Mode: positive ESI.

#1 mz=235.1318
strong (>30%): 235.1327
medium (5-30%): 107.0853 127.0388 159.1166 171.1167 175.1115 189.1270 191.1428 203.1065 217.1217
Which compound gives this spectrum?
The ion is C14H19O3+. Confidence 1.00. It comes off at 692 s.
Fragment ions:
- 235.1327 precursor
- 217.1217 C14H17O2+ loss of H2O
- 203.1065 C13H15O2+ loss of CH4O
- 191.1428 C13H19O+ loss of CO2
- 189.1270 C13H17O+ loss of CH2O2
- 175.1115 C12H15O+ loss of C2H4O2
- 171.1167 C13H15+ loss of CH2O2 + H2O
- 159.1166 C12H15+ loss of C2H4O3
- 127.0388 C6H7O3+
- 107.0853 C8H11+

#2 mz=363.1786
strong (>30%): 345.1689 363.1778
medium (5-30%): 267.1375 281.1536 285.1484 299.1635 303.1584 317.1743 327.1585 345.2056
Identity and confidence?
C20H27O6+; most likely C20H26O6 as [M+H]+. No structure assigned. Confidence 0.92. It comes off at 700 s.
Fragment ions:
- 363.1778 precursor
- 345.1689 C20H25O5+ loss of H2O
- 327.1585 C20H23O4+ loss of 2 H2O
- 317.1743 C19H25O4+ loss of CH2O2
- 303.1584 C18H23O4+ loss of C2H4O2
- 299.1635 C19H23O3+ loss of CH2O2 + H2O
- 285.1484 C18H21O3+ loss of C2H6O3
- 281.1536 C19H21O2+ loss of CH6O4
- 267.1375 C18H19O2+ loss of C2H8O4

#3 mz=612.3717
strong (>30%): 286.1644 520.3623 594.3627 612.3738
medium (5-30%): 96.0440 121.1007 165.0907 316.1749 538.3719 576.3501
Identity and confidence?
Ion formula probably C32H54NO10+. Confidence 0.86. It comes off at 701 s.
Fragment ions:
- 612.3738 precursor
- 594.3627 C32H52NO9+ loss of H2O
- 576.3501 C32H50NO8+ loss of 2 H2O
- 538.3719 C30H52NO7+ loss of C2H2O3
- 520.3623 C30H50NO6+ loss of C2H4O4
- 316.1749 C15H26NO6+
- 286.1644 C14H24NO5+
- 165.0907 C10H13O2+
- 121.1007 C9H13+
- 96.0440 C5H6NO+

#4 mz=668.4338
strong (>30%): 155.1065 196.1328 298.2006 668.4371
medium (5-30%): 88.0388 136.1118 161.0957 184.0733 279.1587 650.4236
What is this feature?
Ion formula probably C36H62NO10+. Confidence 0.82. It comes off at 709 s.
Fragment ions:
- 668.4371 precursor
- 650.4236 C36H60NO9+ loss of H2O
- 298.2006 C16H28NO4+
- 279.1587 C16H23O4+
- 196.1328 C11H18NO2+
- 184.0733 C9H12O4+•
- 161.0957 C11H13O+
- 155.1065 C9H15O2+
- 136.1118 C9H14N+
- 88.0388 C3H6NO2+

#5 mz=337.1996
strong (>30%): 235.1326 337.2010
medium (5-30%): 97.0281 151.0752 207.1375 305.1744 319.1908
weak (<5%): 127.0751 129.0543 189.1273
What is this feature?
The ion is C19H29O5+. Confidence 1.00. It comes off at 712 s.
Fragment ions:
- 337.2010 precursor
- 305.1744 C18H25O4+ loss of CH4O
- 235.1326 C14H19O3+
- 207.1375 C13H19O2+
- 189.1273 C13H17O+
- 151.0752 C9H11O2+
- 129.0543 C6H9O3+
- 127.0751 C7H11O2+
- 97.0281 C5H5O2+

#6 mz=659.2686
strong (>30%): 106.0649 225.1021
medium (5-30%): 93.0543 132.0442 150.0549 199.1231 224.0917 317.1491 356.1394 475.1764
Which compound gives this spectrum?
C35H39N4O9+; most likely C35H38N4O9 as [M+H]+. No structure assigned. Likely class: Benzene and substituted derivatives. Confidence 0.91. It comes off at 715 s.
Fragment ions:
- 356.1394 C22H18N3O2+
- 317.1491 C17H21N2O4+
- 225.1021 C14H13N2O+
- 224.0917 C11H14NO4+
- 199.1231 C13H15N2+
- 150.0549 C8H8NO2+
- 132.0442 C8H6NO+
- 106.0649 C7H8N+
- 93.0543 C3H9O3+
Structure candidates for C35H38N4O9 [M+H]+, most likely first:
- O=C(Nc1ccc(Cc2ccc(NC(=O)OCC(O)CO)cc2)cc1)Nc1ccc(Cc2ccc(NC(=O)OCC(O)CO)cc2)cc1 (in silico) (0.20)
- none of these (0.80)

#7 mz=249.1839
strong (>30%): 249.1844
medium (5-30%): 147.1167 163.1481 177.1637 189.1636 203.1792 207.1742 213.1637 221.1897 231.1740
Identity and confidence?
The ion is C16H25O2+. Confidence 1.00. It comes off at 719 s.
Fragment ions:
- 249.1844 precursor
- 231.1740 C16H23O+ loss of H2O
- 221.1897 C15H25O+ loss of CO
- 213.1637 C16H21+ loss of 2 H2O
- 207.1742 C14H23O+ loss of C2H2O
- 203.1792 C15H23+ loss of CH2O2
- 189.1636 C14H21+ loss of C2H4O2
- 177.1637 C13H21+ loss of C3H4O2
- 163.1481 C12H19+ loss of C4H6O2
- 147.1167 C11H15+

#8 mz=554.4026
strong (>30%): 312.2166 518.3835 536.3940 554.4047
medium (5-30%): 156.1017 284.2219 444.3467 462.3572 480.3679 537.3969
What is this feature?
C31H56NO7+; most likely C31H55NO7 as [M+H]+. No structure assigned. Confidence 0.71. It comes off at 720 s.
Fragment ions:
- 554.4047 precursor
- 536.3940 C31H54NO6+ loss of H2O
- 518.3835 C31H52NO5+ loss of 2 H2O
- 480.3679 C28H50NO5+ loss of C3H6O2
- 462.3572 C28H48NO4+ loss of C3H8O3
- 444.3467 C28H46NO3+
- 312.2166 C17H30NO4+
- 284.2219 C16H30NO3+
- 156.1017 C8H14NO2+

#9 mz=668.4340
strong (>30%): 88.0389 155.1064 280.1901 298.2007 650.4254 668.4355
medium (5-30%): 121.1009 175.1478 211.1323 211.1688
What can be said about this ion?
The ion is C36H62NO10+. Confidence 0.93. It comes off at 724 s.
Fragment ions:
- 668.4355 precursor
- 650.4254 C36H60NO9+ loss of H2O
- 298.2007 C16H28NO4+
- 280.1901 C16H26NO3+
- 211.1688 C13H23O2+
- 211.1323 C12H19O3+
- 175.1478 C13H19+
- 155.1064 C9H15O2+
- 121.1009 C9H13+
- 88.0389 C3H6NO2+

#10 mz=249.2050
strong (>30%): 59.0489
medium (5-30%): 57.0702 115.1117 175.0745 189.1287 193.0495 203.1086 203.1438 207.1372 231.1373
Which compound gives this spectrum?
C13H29O4+; most likely C13H28O4 as [M+H]+. No structure assigned. Likely class: Organooxygen compounds. Confidence 0.95. It comes off at 734 s.
Fragment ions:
- 115.1117 C7H15O+
- 59.0489 C3H7O+
- 57.0702 C4H9+
Structure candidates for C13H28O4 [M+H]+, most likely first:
- Tripropylene glycol butyl ether, CCCCOC(CC)OC(C)COC(O)CC (0.15)
- 3-[3-(3-butoxypropoxy)propoxy]propan-1-ol, CCCCOCCCOCCCOCCCO (0.08)
- CC(C)(C)OCCCOCCCOCCCO (0.07)
- 1-[1-(1-butoxypropan-2-yloxy)propan-2-yloxy]propan-1-ol, CCCCOCC(C)OCC(C)OC(O)CC (0.05)
- none of these (0.65)

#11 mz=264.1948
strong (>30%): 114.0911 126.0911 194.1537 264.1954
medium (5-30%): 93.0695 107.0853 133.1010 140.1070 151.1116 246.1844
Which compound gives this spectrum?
The ion is C16H26NO2+. Confidence 1.00. It comes off at 737 s.
Fragment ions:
- 264.1954 precursor
- 246.1844 C16H24NO+ loss of H2O
- 194.1537 C12H20NO+ loss of C4H6O
- 151.1116 C10H15O+
- 140.1070 C8H14NO+
- 133.1010 C10H13+
- 126.0911 C7H12NO+
- 114.0911 C6H12NO+
- 107.0853 C8H11+
- 93.0695 C7H9+

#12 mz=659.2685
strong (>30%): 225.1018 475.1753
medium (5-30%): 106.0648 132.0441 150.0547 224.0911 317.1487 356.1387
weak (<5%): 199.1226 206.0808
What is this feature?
C35H39N4O9+; most likely C35H38N4O9 as [M+H]+. No structure assigned. Likely class: Benzene and substituted derivatives. Confidence 0.91. It comes off at 739 s.
Fragment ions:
- 475.1753 C28H27O7+
- 356.1387 C22H18N3O2+
- 317.1487 C17H21N2O4+
- 225.1018 C14H13N2O+
- 224.0911 C11H14NO4+
- 206.0808 C11H12NO3+
- 199.1226 C13H15N2+
- 150.0547 C8H8NO2+
- 132.0441 C8H6NO+
- 106.0648 C7H8N+
Structure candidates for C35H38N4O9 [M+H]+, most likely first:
- O=C(Nc1ccc(Cc2ccc(NC(=O)OCC(O)CO)cc2)cc1)Nc1ccc(Cc2ccc(NC(=O)OCC(O)CO)cc2)cc1 (in silico) (0.20)
- none of these (0.80)

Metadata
Source given for the study: environmental samples
Instrument: LTQ Orbitrap Elite
Sample metadata: extract: solid phase extraction, PPL 200 mg; material: bulk seawater dissolved organic matter
Title: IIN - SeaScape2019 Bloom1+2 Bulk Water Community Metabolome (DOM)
